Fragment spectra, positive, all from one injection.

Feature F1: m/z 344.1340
344.1339 | 37 "C15H22NO8+ (precursor)"; 327.1270 | 26; 326.1235 | 180 "C15H20NO7+"; 309.1165 | 51; 308.1129 | 262 "C15H18NO6+"; 281.1213 | 32; 280.1180 | 188 "C14H18NO5+"; 262.1075 | 33; 260.0916 | 24; 248.0918 | 26; 225.0952 | 46; 224.0918 | 339 "C11H14NO4+"; 194.0818 | 34; 183.0849 | 95; 182.0816 | 817 "C9H12NO3+"; 179.0898 | 37; 178.0865 | 307 "C10H12NO2+"; 166.0581 | 104; 165.0548 | 1000 "C9H9O3+"; 160.0757 | 66 "C10H10NO+"; 150.0915 | 32; 148.0759 | 102 "C9H10NO+"; 147.0443 | 198 "C9H7O2+"; 144.0658 | 42 "C6H10NO3+"; 143.0580 | 25; 137.0794 | 43; 136.0761 | 521 "C8H10NO+"; 127.0392 | 75 "C6H7O3+"; 123.0443 | 224 "C7H7O2+"; 121.0650 | 45 "C8H9O+"; 119.0494 | 127 "C8H7O+"; 109.0286 | 25; 107.0493 | 89 "C7H7O+"; 97.0285 | 101 "C5H5O2+"; 85.0285 | 186 "C4H5O2+"; 69.0338 | 41 "C4H5O+"
Interpretation: C15H22NO8+; most likely C15H21NO8 as [M+H]+. No structure assigned. Class: Carboxylic acids and derivatives. Estimated probability 0.99. It comes off at 23 s.
Ranked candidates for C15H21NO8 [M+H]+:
  O=C(O)C(Cc1ccc(O)cc1)NC1OC(CO)C(O)C(O)C1O: 0.10
  N-Fructosyl tyrosine, O=C(O)C(Cc1ccc(O)cc1)NCC1(O)OC(CO)C(O)C1O: 0.08
  N-(1-deoxy-fructopyranos-1-yl)-tyrosine betaine, O=C(O)C(Cc1ccc(O)cc1)NCC1(O)OCC(O)C(O)C1O: 0.08
  O=C(O)C(Cc1ccc(O)cc1)NC1(CO)OC(CO)C(O)C1O: 0.05
  O=CC(NC(Cc1ccc(O)cc1)C(=O)O)C(O)C(O)C(O)CO (in silico): 0.03
  none of these: 0.66

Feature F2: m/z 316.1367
316.1367 | 244 "C12H23NNaO7+ (precursor)"; 298.1262 | 13; 280.1157 | 11; 272.1468 | 49 "C11H23NNaO5+"; 254.1363 | 15; 236.1257 | 21; 202.0693 | 12; 201.0613 | 21; 197.0983 | 98; 196.0949 | 1000 "C8H15NNaO3+"; 173.0423 | 14; 154.0840 | 16; 144.0350 | 28; 143.0317 | 626 "C4H8NaO4+"
Interpretation: C12H23NNaO7+; most likely C12H23NO7 as [M+Na]+. No structure assigned. Estimated probability 0.99. It comes off at 24 s.
Ranked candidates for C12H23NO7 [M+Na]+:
  CCC(C)C(NC(C=O)C(O)C(O)C(O)CO)C(=O)O (in silico): 0.13
  CC(C)CC(NC(C=O)C(O)C(O)C(O)CO)C(=O)O: 0.13
  CC(C)CC(NC1OC(CO)C(O)C(O)C1O)C(=O)O: 0.03
  none of these: 0.71

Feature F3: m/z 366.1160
366.1163 | 165 "C15H21NNaO8+ (precursor)"; 323.1297 | 15; 322.1263 | 63 "C14H21NNaO6+"; 304.1154 | 17; 286.1053 | 16; 247.0773 | 130; 246.0738 | 1000 "C11H13NNaO4+"; 204.0636 | 14; 201.0615 | 15; 188.0710 | 24; 184.0739 | 22; 176.0660 | 15; 168.0633 | 11; 159.0421 | 14; 144.0349 | 19; 143.0318 | 401 "C4H8NaO4+"
Interpretation: C15H21NNaO8+; most likely C15H21NO8 as [M+Na]+. No structure assigned. Estimated probability 0.99. It comes off at 24 s.
Ranked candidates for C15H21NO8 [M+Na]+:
  O=CC(NC(Cc1ccc(O)cc1)C(=O)O)C(O)C(O)C(O)CO (in silico): 0.09
  N-(1-deoxy-fructopyranos-1-yl)-tyrosine betaine, O=C(O)C(Cc1ccc(O)cc1)NCC1(O)OCC(O)C(O)C1O: 0.07
  O=C(O)C(Cc1ccc(O)cc1)N=CC(O)C(O)C(O)C(O)CO (in silico): 0.03
  none of these: 0.81

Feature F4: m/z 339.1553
339.1547 | 61 "C16H23N2O6+ (precursor)"; 322.1480 | 77; 322.1292 | 40 "C16H20NO6+"; 321.1445 | 141 "C16H21N2O5+"; 304.1183 | 101 "C16H18NO5+"; 303.1348 | 54 "C16H19N2O4+"; 292.1177 | 74 "C15H18NO5+"; 239.9955 | 39; 226.0660 | 117; 213.9505 | 39; 211.0541 | 78; 210.0510 | 206; 201.1026 | 238 "C12H13N2O+"; 174.0767 | 68 "C7H12NO4+"; 172.0762 | 64 "C11H10NO+"; 166.0863 | 56 "C9H12NO2+"; 165.9261 | 40; 161.0791 | 80; 160.0757 | 1000 "C10H10NO+"; 143.8269 | 32; 121.9028 | 39; 120.0811 | 138 "C8H10N+"; 100.0311 | 39; 89.0509 | 40; 85.0287 | 36; 82.9452 | 44; 80.9481 | 88
Interpretation: C16H23N2O6+; most likely C16H22N2O6 as [M+H]+. No structure assigned. Estimated probability 0.80. It comes off at 30 s.
Ranked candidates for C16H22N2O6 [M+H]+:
  OCC1OC(NCCc2c[nH]c3ccc(O)cc23)C(O)C(O)C1O (in silico): 0.09
  O=CC(NCCc1c[nH]c2ccc(O)cc12)C(O)C(O)C(O)CO (in silico): 0.06
  Oc1ccc2[nH]cc(CCNCC3(O)OCC(O)C(O)C3O)c2c1: 0.06
  OCC1OC(O)C(NCCc2c[nH]c3ccc(O)cc23)C(O)C1O (in silico): 0.03
  none of these: 0.76

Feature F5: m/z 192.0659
192.0662 | 81 "C10H10NO3+ (precursor)"; 188.9247 | 19; 175.0588 | 38; 174.0552 | 365 "C10H8NO2+"; 168.9466 | 23; 168.9403 | 29; 164.0710 | 22; 157.0133 | 51; 151.9375 | 20; 151.0586 | 24; 150.9358 | 20; 150.9298 | 42; 150.0552 | 230 "C8H8NO2+"; 147.0638 | 104; 146.0817 | 30; 146.0603 | 1000 "C9H8NO+"; 146.0274 | 34; 139.0030 | 98; 136.0759 | 34; 135.0445 | 22; 132.0448 | 154 "C8H6NO+"; 129.0549 | 183; 129.0186 | 228; 128.0197 | 20; 122.0603 | 23; 118.0652 | 21; 114.0552 | 99; 113.9639 | 25; 111.0077 | 26; 109.9032 | 19; 104.0496 | 137 "C7H6N+"; 101.0599 | 60; 99.0078 | 172 "C4H3O3+"; 94.0652 | 335 "C6H8N+"; 68.9975 | 21; 62.9822 | 22
Interpretation: Ion formula C10H10NO3+; adduct and structure open. Estimated probability 1.00. It comes off at 33 s.

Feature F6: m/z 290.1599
290.1599 | 1000 "C13H24NO6+ (precursor)"; 231.0866 | 213 "C10H15O6+"; 214.0787 | 23; 213.0761 | 254 "C10H13O5+"; 186.9124 | 34; 163.9384 | 17; 150.9695 | 18; 148.0523 | 15; 147.0657 | 63; 144.1023 | 56 "C7H14NO2+"; 129.0548 | 259 "C6H9O3+"; 119.0960 | 22; 111.0442 | 358 "C6H7O2+"; 101.0599 | 152 "C5H9O2+"; 91.8886 | 16; 89.9399 | 20; 86.0319 | 33; 85.0285 | 858 "C4H5O2+"; 84.0810 | 27; 83.0492 | 46 "C5H7O+"; 81.9813 | 14; 80.9481 | 17; 77.0162 | 16; 60.0812 | 203 "C3H10N+"; 59.9041 | 15; 57.9042 | 13; 55.0547 | 24 "C4H7+"; 54.0629 | 12
Interpretation: [M+H]+ of CAR 6:1;O2, C13H23NO6; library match, given at the level the spectrum supports. Only the carbons, unsaturation and extra oxygens of the chain are known. It comes off at 34 s.

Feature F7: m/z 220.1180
220.1182 | 320 "C9H18NO5+ (precursor)"; 203.1114 | 27; 203.0920 | 74 "C9H15O5+"; 202.1079 | 320 "C9H16NO4+"; 185.0813 | 198 "C9H13O4+"; 184.0972 | 220 "C9H14NO3+"; 176.1184 | 52; 175.0870 | 61; 174.1131 | 30; 173.1289 | 41; 167.0705 | 58 "C9H11O3+"; 166.0865 | 28; 160.0968 | 23; 149.0600 | 175 "C9H9O2+"; 142.0866 | 57 "C7H12NO2+"; 139.0757 | 33; 132.1023 | 75 "C6H14NO2+"; 124.0760 | 112 "C7H10NO+"; 121.0651 | 107 "C8H9O+"; 116.0344 | 157 "C4H6NO3+"; 107.0493 | 30; 103.0755 | 73 "C5H11O2+"; 98.0237 | 74 "C4H4NO2+"; 95.0604 | 36; 95.0491 | 35; 91.0584 | 24; 90.9767 | 34; 90.0550 | 1000 "C3H8NO2+"; 86.0965 | 64 "C5H12N+"; 85.0649 | 70 "C5H9O+"; 85.0285 | 51 "C4H5O2+"; 73.0287 | 25; 72.0446 | 84 "C3H6NO+"; 67.0546 | 31; 60.0449 | 109 "C2H6NO+"; 59.0496 | 31
Interpretation: Ion formula C9H18NO5+; adduct and structure open. Estimated probability 1.00. It comes off at 34 s.

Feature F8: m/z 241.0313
241.0308 | 271 "C6H13N2O4S2+ (precursor)"; 224.0903 | 72; 223.1452 | 50; 219.9674 | 112; 205.9512 | 52; 195.0262 | 96 "C5H11N2O2S2+"; 191.9720 | 146; 187.9403 | 78; 177.1279 | 51; 175.0115 | 46; 173.9612 | 109; 165.9928 | 114; 163.9766 | 85; 161.9612 | 135; 153.9991 | 52 "C3H8NO2S2+"; 153.9797 | 83; 151.9836 | 1000 "C3H6NO2S2+"; 150.0257 | 56; 149.9615 | 171; 147.9821 | 106; 145.9665 | 253; 132.9587 | 148 "C3HO4S+"; 131.9507 | 114 "C3O4S+•"; 122.0273 | 370 "C3H8NO2S+"; 120.0116 | 692 "C3H6NO2S+"; 119.0462 | 46 "C3H7N2O3+"; 107.9509 | 60; 105.9349 | 65; 105.8943 | 47; 103.0391 | 91 "C4H7O3+"; 90.9478 | 135; 80.9481 | 58; 76.0787 | 50; 74.0240 | 345 "C2H4NO2+"; 74.0062 | 104 "C2H4NS+"; 72.9373 | 79
Interpretation: [M+H]+ of C6H12N2O4S2: Cystine, NC(CSSCC(N)C(=O)O)C(=O)O. Estimated probability 0.92. It comes off at 36 s.
Ranked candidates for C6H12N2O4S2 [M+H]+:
  Cystine, NC(CSSCC(N)C(=O)O)C(=O)O: 0.92
  none of these: 0.08

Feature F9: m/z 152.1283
136.0762 | 15; 136.0395 | 18; 135.9454 | 12; 135.1022 | 18; 135.0810 | 12; 130.9822 | 40; 130.0172 | 98; 129.0198 | 51; 128.9866 | 11; 128.0195 | 38; 126.0554 | 23; 124.0761 | 19; 117.0913 | 31; 112.9670 | 11; 112.0064 | 13; 111.9688 | 15; 111.0806 | 28; 110.0602 | 36; 107.0857 | 11; 107.0010 | 12; 106.0042 | 18; 105.0033 | 13; 102.0220 | 32; 101.0253 | 42; 100.0244 | 27; 93.0700 | 18; 92.9003 | 17; 88.0394 | 11; 84.0113 | 12; 83.0493 | 17; 83.0148 | 11; 82.0140 | 15; 68.9825 | 12; 60.0530 | 38; 59.0496 | 1000 "C3H7O+"; 57.0340 | 24
Interpretation: C6H18NO3+; most likely C6H14O3 as [M+NH4]+. No structure assigned. Estimated probability 0.97. It comes off at 38 s.
Ranked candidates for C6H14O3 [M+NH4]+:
  poly(propylene glycol) macromolecule, CC(O)COC(C)CO: 0.12
  1,1'-oxydi-2-propanol, CC(O)COCC(C)O: 0.07
  none of these: 0.81

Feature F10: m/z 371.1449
353.1340 | 116 "C16H21N2O7+"; 335.1243 | 76 "C16H19N2O6+"; 287.1025 | 71 "C15H15N2O4+"; 251.1030 | 68 "C12H15N2O4+"; 233.0923 | 63 "C12H13N2O3+"; 218.0662 | 173 "C8H12NO6+"; 215.0817 | 50; 210.0959 | 92; 209.0925 | 537 "C10H13N2O3+"; 193.0695 | 106; 192.0660 | 1000 "C10H10NO3+"; 190.0502 | 432 "C10H8NO3+"; 174.0553 | 120 "C10H8NO2+"; 172.0605 | 106 "C7H10NO4+"; 163.0867 | 71 "C9H11N2O+"; 160.0753 | 47 "C10H10NO+"; 150.0552 | 176 "C8H8NO2+"; 146.0815 | 106 "C6H12NO3+"; 146.0603 | 365 "C9H8NO+"; 137.0796 | 51; 136.0761 | 979 "C8H10NO+"; 128.0708 | 189 "C6H10NO2+"; 127.0392 | 57 "C6H7O3+"; 121.0480 | 67; 120.0447 | 541 "C7H6NO+"; 118.0653 | 134 "C8H8N+"; 116.0345 | 114 "C4H6NO3+"; 97.0286 | 70 "C5H5O2+"; 96.0444 | 49 "C5H6NO+"; 94.0653 | 547 "C6H8N+"; 91.8891 | 55; 88.0394 | 48 "C3H6NO2+"; 85.0286 | 313 "C4H5O2+"; 84.0446 | 82 "C4H6NO+"; 81.0336 | 48 "C5H5O+"; 80.9480 | 85
Interpretation: C16H23N2O8+; most likely C16H22N2O8 as [M+H]+. No structure assigned. Estimated probability 0.98. It comes off at 39 s.
Ranked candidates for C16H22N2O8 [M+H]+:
  NC(CC(=O)c1ccccc1NC1OC(CO)C(O)C(O)C1O)C(=O)O: 0.19
  Nc1ccccc1C(=O)CC(NC1OC(CO)C(O)C(O)C1O)C(=O)O (in silico): 0.09
  Nc1ccccc1C(=O)CC(NCC(=O)C(O)C(O)C(O)CO)C(=O)O (in silico): 0.03
  none of these: 0.69

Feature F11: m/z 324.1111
248.0527 | 34; 222.9744 | 36; 163.0618 | 35; 162.0585 | 345 "C6H12NO2S+"; 158.0645 | 32; 146.0355 | 83; 145.0321 | 1000 "C6H9O2S+"; 137.8522 | 31; 132.0117 | 91 "C4H6NO2S+"; 99.0263 | 34; 85.0285 | 113 "C4H5O2+"; 80.9480 | 81; 73.0109 | 128 "C3H5S+"; 61.0288 | 25; 58.0656 | 55 "C3H8N+"; 55.0183 | 90 "C3H3O+"; 50.9599 | 29
Interpretation: C12H22NO7S+; most likely C12H21NO7S as [M+H]+. No structure assigned. Class: Carboxylic acids and derivatives. Estimated probability 0.97. It comes off at 44 s.

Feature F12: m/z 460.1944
331.1515 | 229 "C15H19N6O3+"; 314.1450 | 190; 313.1409 | 1000; 265.8392 | 69; 194.1047 | 199 "C8H12N5O+ (piece *CC1CNc2nc(N)[nH]c(=O)c2N1C)"; 180.0883 | 492 "C7H10N5O+ (piece *C1CNc2nc(N)[nH]c(=O)c2N1C)"; 166.1395 | 61; 153.9834 | 56; 152.8243 | 61; 115.9608 | 64; 97.8789 | 56
Interpretation: [M+H]+ of C20H25N7O6: 5-methyltetrahydrofolic acid, CN1c2c(nc(N)[nH]c2=O)NCC1CNc1ccc(C(=O)NC(CCC(=O)O)C(=O)O)cc1. Estimated probability 0.92. It comes off at 46 s.
Ranked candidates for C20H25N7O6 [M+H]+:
  5-methyltetrahydrofolic acid, CN1c2c(nc(N)[nH]c2=O)NCC1CNc1ccc(C(=O)NC(CCC(=O)O)C(=O)O)cc1: 0.92
  none of these: 0.08

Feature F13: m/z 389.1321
389.1326 | 834 "C17H22N2NaO7+ (precursor)"; 329.8293 | 61; 270.0936 | 87; 269.0896 | 639 "C13H14N2NaO3+"; 243.1671 | 61; 227.0793 | 69 "C11H12N2NaO2+"; 211.7647 | 50; 210.0535 | 77 "C11H9NNaO2+"; 196.0742 | 63 "C11H11NNaO+"; 182.0579 | 86 "C10H9NNaO+"; 167.0341 | 74 "C8H7O4+"; 164.1538 | 52; 149.0236 | 1000 "C8H5O3+"; 143.0317 | 166 "C4H8NaO4+"; 130.0357 | 52; 100.0699 | 68; 91.8885 | 61; 71.0858 | 98 "C5H11+"; 62.9677 | 51; 57.0703 | 50 "C4H9+"
Interpretation: C17H22N2NaO7+; most likely C17H22N2O7 as [M+Na]+. No structure assigned. Estimated probability 0.96. It comes off at 50 s.
Ranked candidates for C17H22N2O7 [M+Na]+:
  O=CC(NC(Cc1c[nH]c2ccccc12)C(=O)O)C(O)C(O)C(O)CO (in silico): 0.17
  Tryptophan 2-C-mannoside, NC(Cc1c(C2OC(CO)C(O)C(O)C2O)[nH]c2ccccc12)C(=O)O: 0.08
  O=C(O)C1Cc2c([nH]c3ccccc23)C(C(O)C(O)C(O)C(O)CO)N1: 0.04
  none of these: 0.71

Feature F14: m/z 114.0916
114.0916 | 1000 "C6H12NO+ (precursor)"; 97.0650 | 6; 96.0808 | 12 "C6H10N+"; 91.0574 | 7; 90.9478 | 45; 88.9686 | 6; 87.0441 | 7; 86.0966 | 8 "C5H12N+"; 86.0714 | 15; 86.0602 | 7 "C4H8NO+"; 74.9378 | 7; 72.9374 | 119; 72.0811 | 21 "C4H10N+"; 71.0688 | 6; 70.0655 | 172 "C4H8N+"; 69.0702 | 21 "C5H9+"; 68.0498 | 9 "C4H6N+"; 58.0656 | 7 "C3H8N+"; 58.0292 | 11 "C2H4NO+"; 55.9349 | 50; 55.0548 | 6
Interpretation: Ion formula C6H12NO+; adduct and structure open. Estimated probability 1.00. It comes off at 51 s.
Ranked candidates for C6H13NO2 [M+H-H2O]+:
  Aminocaproic acid, NCCCCCC(=O)O: 0.13
  5-amino-3-methylpentanoic acid, CC(CCN)CC(=O)O: 0.04
  none of these: 0.83

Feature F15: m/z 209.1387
205.9276 | 49; 203.9389 | 122; 201.9320 | 49; 192.0660 | 63; 187.9170 | 195; 185.9281 | 91; 175.0242 | 76; 157.0133 | 231; 156.0940 | 46; 151.0963 | 52 "C6H15O4+"; 151.0393 | 72; 147.0290 | 132; 139.0030 | 135; 133.0863 | 279 "C6H13O3+"; 129.0185 | 423; 124.0760 | 66; 118.1421 | 42; 115.1022 | 39; 111.0078 | 47; 107.0499 | 41 "C7H7O+"; 103.0755 | 49 "C5H11O2+"; 89.0598 | 1000 "C4H9O2+"; 80.9480 | 82; 64.0162 | 54; 60.9685 | 38; 59.0673 | 40; 59.0496 | 250 "C3H7O+"; 53.9293 | 34
Interpretation: C9H21O5+; most likely C9H20O5 as [M+H]+. No structure assigned. Class: Organooxygen compounds. Estimated probability 0.97. It comes off at 57 s.
Ranked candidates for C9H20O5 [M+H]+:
  COCCOCCOCCOCCO: 0.47
  3-[2-[2-(2-hydroxyethoxy)ethoxy]ethoxy]propan-1-ol, OCCCOCCOCCOCCO (in silico): 0.09
  none of these: 0.44

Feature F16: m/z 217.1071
204.0553 | 76; 200.1285 | 274; 199.0971 | 653 "C10H15O4+"; 194.9741 | 78; 194.9440 | 145; 182.0474 | 72; 181.0862 | 244 "C10H13O3+"; 177.9676 | 150; 177.0344 | 85; 176.9722 | 417; 167.0700 | 122 "C9H11O3+"; 164.0785 | 83; 163.0755 | 723 "C10H11O2+"; 158.1947 | 82; 153.0913 | 338 "C9H13O2+"; 149.0596 | 158 "C9H9O2+"; 139.0758 | 271 "C8H11O2+"; 136.0843 | 119; 135.0807 | 1000 "C9H11O+"; 128.9510 | 210; 125.0973 | 71; 121.0652 | 165 "C8H9O+"; 117.0701 | 286 "C9H9+"; 111.0803 | 76 "C7H11O+"; 107.0855 | 91 "C8H11+"; 107.0490 | 92 "C7H7O+"; 93.0700 | 635 "C7H9+"; 91.0542 | 227 "C7H7+"; 90.9766 | 94; 86.9916 | 68; 85.0285 | 181 "C4H5O2+"; 82.9451 | 122; 80.9481 | 545; 79.0545 | 77 "C6H7+"; 63.9122 | 66
Interpretation: C10H17O5+; most likely C10H16O5 as [M+H]+. No structure assigned. Estimated probability 0.98. It comes off at 69 s.

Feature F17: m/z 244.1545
244.1543 | 241 "C12H22NO4+ (precursor)"; 226.9105 | 30; 221.9315 | 56; 221.9054 | 41; 214.0375 | 34; 203.0535 | 45; 185.0812 | 207 "C9H13O4+"; 148.9776 | 47; 130.9668 | 49; 100.9338 | 33; 99.0875 | 29; 86.0319 | 39; 85.0285 | 1000 "C4H5O2+"; 83.0494 | 145 "C5H7O+"; 72.0328 | 26; 60.0813 | 39
Interpretation: Level 3: CAR 5:1 | C12H21NO4 | [M+H]+. Double-bond position and branching are not determined. It comes off at 73 s.

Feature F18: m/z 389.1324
389.1317 | 259 "C17H22N2NaO7+ (precursor)"; 380.7287 | 47; 358.3325 | 48; 345.1429 | 100 "C16H22N2NaO5+"; 334.0623 | 47; 331.1056 | 48; 270.0938 | 157; 269.0896 | 884 "C13H14N2NaO3+"; 268.0863 | 51; 253.1802 | 52; 196.0746 | 124 "C11H11NNaO+"; 187.8363 | 47; 178.0633 | 169 "C11H9NNa+"; 167.0344 | 76 "C8H7O4+"; 149.0235 | 1000 "C8H5O3+"; 143.0318 | 225 "C4H8NaO4+"; 124.1591 | 47; 96.0058 | 131 "C2H3NNaO2+"; 91.8890 | 50; 71.0860 | 83 "C5H11+"; 57.0705 | 67 "C4H9+"
Interpretation: C17H22N2NaO7+; most likely C17H22N2O7 as [M+Na]+. No structure assigned. Estimated probability 0.96. It comes off at 78 s.
Ranked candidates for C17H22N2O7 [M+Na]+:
  O=CC(NC(Cc1c[nH]c2ccccc12)C(=O)O)C(O)C(O)C(O)CO (in silico): 0.17
  Tryptophan 2-C-mannoside, NC(Cc1c(C2OC(CO)C(O)C(O)C2O)[nH]c2ccccc12)C(=O)O: 0.08
  O=C(O)C1Cc2c([nH]c3ccccc23)C(C(O)C(O)C(O)C(O)CO)N1: 0.04
  none of these: 0.71

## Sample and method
Species: Homo sapiens
Instrument: Q Exactive
Study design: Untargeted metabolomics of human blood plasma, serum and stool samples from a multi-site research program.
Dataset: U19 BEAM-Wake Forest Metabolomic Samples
